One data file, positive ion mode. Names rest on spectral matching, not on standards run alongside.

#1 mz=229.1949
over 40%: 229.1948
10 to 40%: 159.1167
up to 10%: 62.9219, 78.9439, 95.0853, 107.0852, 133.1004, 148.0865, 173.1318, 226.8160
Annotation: The ion is C17H25+. Estimated probability 1.00. Retention 477 s.
Fragment ions: 95.0853 C7H11+; 107.0852 C8H11+; 133.1004 C10H13+ (loss of C7H12); 159.1167 C12H15+ (loss of C5H10); 173.1318 C13H17+ (loss of C4H8); 229.1948 C17H25+ precursor

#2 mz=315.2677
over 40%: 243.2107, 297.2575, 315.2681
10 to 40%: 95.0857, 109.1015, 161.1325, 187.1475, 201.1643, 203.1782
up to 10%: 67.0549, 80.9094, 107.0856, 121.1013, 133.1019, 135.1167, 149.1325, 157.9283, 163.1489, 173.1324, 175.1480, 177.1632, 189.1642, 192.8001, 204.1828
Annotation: The ion is C22H35O+. Likely class: Steroids and steroid derivatives. Estimated probability 1.00. Retention 478 s.
Fragment ions: 67.0549 C5H7+; 95.0857 C7H11+; 107.0856 C8H11+; 109.1015 C8H13+; 121.1013 C9H13+; 133.1019 C10H13+; 135.1167 C10H15+; 149.1325 C11H17+; 161.1325 C12H17+; 163.1489 C12H19+; 173.1324 C13H17+; 175.1480 C13H19+; 177.1632 C13H21+; 187.1475 C14H19+; 189.1642 C14H21+; 201.1643 C15H21+; 243.2107 C18H27+ (loss of C4H8O); 297.2575 C22H33+ (loss of H2O); 315.2681 C22H35O+ precursor

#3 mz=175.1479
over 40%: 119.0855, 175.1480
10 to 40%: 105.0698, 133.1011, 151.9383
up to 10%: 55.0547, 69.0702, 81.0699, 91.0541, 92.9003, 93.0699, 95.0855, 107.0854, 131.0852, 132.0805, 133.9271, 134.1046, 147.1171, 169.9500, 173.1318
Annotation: The ion is C13H19+. Estimated probability 1.00. Retention 485 s.
Fragment ions: 69.0702 C5H9+; 81.0699 C6H9+ (loss of C7H10); 93.0699 C7H9+ (loss of C6H10); 95.0855 C7H11+ (loss of C6H8); 105.0698 C8H9+ (loss of C5H10); 107.0854 C8H11+ (loss of C5H8); 119.0855 C9H11+ (loss of C4H8); 133.1011 C10H13+ (loss of C3H6); 147.1171 C11H15+ (loss of C2H4); 175.1480 C13H19+ precursor
Structure candidates for C13H20O [M+H-H2O]+, most likely first: 12% 2,5,5-trimethyl-1,3,6,7-tetrahydronaphthalen-2-ol, CC1(O)CC=C2C(=CCCC2(C)C)C1; 3% CC1=CC2=CC(O)CC(C)(C)C2CC1 (in silico); 85% not listed

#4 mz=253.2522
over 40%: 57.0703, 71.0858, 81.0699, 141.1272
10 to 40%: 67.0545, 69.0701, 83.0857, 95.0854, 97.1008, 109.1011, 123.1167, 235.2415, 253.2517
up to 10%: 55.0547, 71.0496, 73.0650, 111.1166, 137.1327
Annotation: The ion is C17H33O+. Estimated probability 1.00. Retention 490 s.
Fragment ions: 55.0547 C4H7+; 57.0703 C4H9+; 67.0545 C5H7+; 69.0701 C5H9+; 71.0858 C5H11+; 73.0650 C4H9O+; 81.0699 C6H9+; 83.0857 C6H11+; 95.0854 C7H11+; 97.1008 C7H13+; 109.1011 C8H13+; 111.1166 C8H15+; 123.1167 C9H15+; 137.1327 C10H17+; 141.1272 C9H17O+; 235.2415 C17H31+ (loss of H2O); 253.2517 C17H33O+ precursor

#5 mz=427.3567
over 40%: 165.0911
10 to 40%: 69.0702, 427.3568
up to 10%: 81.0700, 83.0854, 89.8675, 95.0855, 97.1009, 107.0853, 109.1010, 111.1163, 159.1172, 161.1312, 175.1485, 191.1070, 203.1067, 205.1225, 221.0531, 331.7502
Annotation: The ion is C29H47O2+. Likely class: Prenol lipids. Estimated probability 0.99. Retention 494 s.
Fragment ions: 69.0702 C5H9+; 81.0700 C6H9+; 83.0854 C6H11+; 95.0855 C7H11+; 97.1009 C7H13+; 107.0853 C8H11+; 109.1010 C8H13+; 111.1163 C8H15+; 159.1172 C12H15+; 165.0911 C10H13O2+; 175.1485 C13H19+; 191.1070 C12H15O2+; 203.1067 C13H15O2+; 205.1225 C13H17O2+; 427.3568 C29H47O2+ precursor

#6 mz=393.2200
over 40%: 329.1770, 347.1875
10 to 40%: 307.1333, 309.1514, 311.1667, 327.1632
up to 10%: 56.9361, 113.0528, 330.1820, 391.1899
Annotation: No annotation. Retention 494 s.

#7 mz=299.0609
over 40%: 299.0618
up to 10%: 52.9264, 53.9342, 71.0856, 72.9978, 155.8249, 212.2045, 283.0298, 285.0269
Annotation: No annotation. Retention 495 s.

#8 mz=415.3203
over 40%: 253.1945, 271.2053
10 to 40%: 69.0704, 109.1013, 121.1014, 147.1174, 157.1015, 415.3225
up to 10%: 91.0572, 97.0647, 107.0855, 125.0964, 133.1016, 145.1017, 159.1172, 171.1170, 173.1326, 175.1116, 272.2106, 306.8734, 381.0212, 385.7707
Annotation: Level 2: diosgenin | C27H42O3 | [M+H]+ | O1C2CC3C4CC=C5CC(O)CCC5(C)C4CCC3(C)C2C(C)C12CCC(C)CO2. Retention 497 s.
Fragment ions: 69.0704 C5H9+; 107.0855 C8H11+; 109.1013 C8H13+; 121.1014 C9H13+; 133.1016 C10H13+; 145.1017 C11H13+; 147.1174 C11H15+; 157.1015 C12H13+; 159.1172 C12H15+; 171.1170 C13H15+; 175.1116 C12H15O+; 253.1945 C19H25+; 271.2053 C19H27O+; 415.3225 C27H43O3+ precursor

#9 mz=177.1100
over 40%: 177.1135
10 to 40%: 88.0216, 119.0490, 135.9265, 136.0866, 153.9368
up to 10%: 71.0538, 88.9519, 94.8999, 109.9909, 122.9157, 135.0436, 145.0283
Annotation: No annotation. Retention 521 s.

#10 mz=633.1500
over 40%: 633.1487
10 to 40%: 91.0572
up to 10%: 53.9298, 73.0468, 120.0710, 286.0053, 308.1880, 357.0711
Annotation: No annotation. Retention 529 s.

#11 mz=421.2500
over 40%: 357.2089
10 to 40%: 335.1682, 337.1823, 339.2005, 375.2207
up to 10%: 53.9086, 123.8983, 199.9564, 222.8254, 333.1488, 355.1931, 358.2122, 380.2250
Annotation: No annotation. Retention 532 s.

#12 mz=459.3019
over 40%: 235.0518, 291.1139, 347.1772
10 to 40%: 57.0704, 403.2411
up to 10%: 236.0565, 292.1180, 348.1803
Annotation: C28H44O3P+; most likely C28H43O3P as [M+H]+. No structure assigned. Estimated probability 0.91. Retention 548 s.
Fragment ions: 57.0704 C4H9+; 235.0518 C12H12O3P+; 291.1139 C16H20O3P+; 347.1772 C20H28O3P+; 403.2411 C24H36O3P+ (loss of C4H8)
Structure candidates for C28H43O3P [M+H]+, most likely first: 49% bis(2,4-ditert-butylphenyl) hydrogen phosphite, CC(C)(C)c1ccc(OP(O)Oc2ccc(C(C)(C)C)cc2C(C)(C)C)c(C(C)(C)C)c1; 3% bis(3,5-ditert-butylphenyl) hydrogen phosphite, CC(C)(C)c1cc(OP(O)Oc2cc(C(C)(C)C)cc(C(C)(C)C)c2)cc(C(C)(C)C)c1; 3% bis(3,4-ditert-butylphenyl) hydrogen phosphite, CC(C)(C)c1ccc(OP(O)Oc2ccc(C(C)(C)C)c(C(C)(C)C)c2)cc1C(C)(C)C; 45% not listed

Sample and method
Sample origin: Mus musculus
Mass spectrometer: Q Exactive
Material: stool
Latitude and longitude as deposited: 42.06 N, 87.67 W
Sleep: sleep deprivation
Strain: C57BL/6N
Time: post stress
Extract: methanol-water (1:1)
Method: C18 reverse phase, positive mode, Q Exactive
Treatment: MV
Title: ONR Primary - Stool
Keywords: sleep, GNPS, ONR, Stool, Metabolomics
Accession: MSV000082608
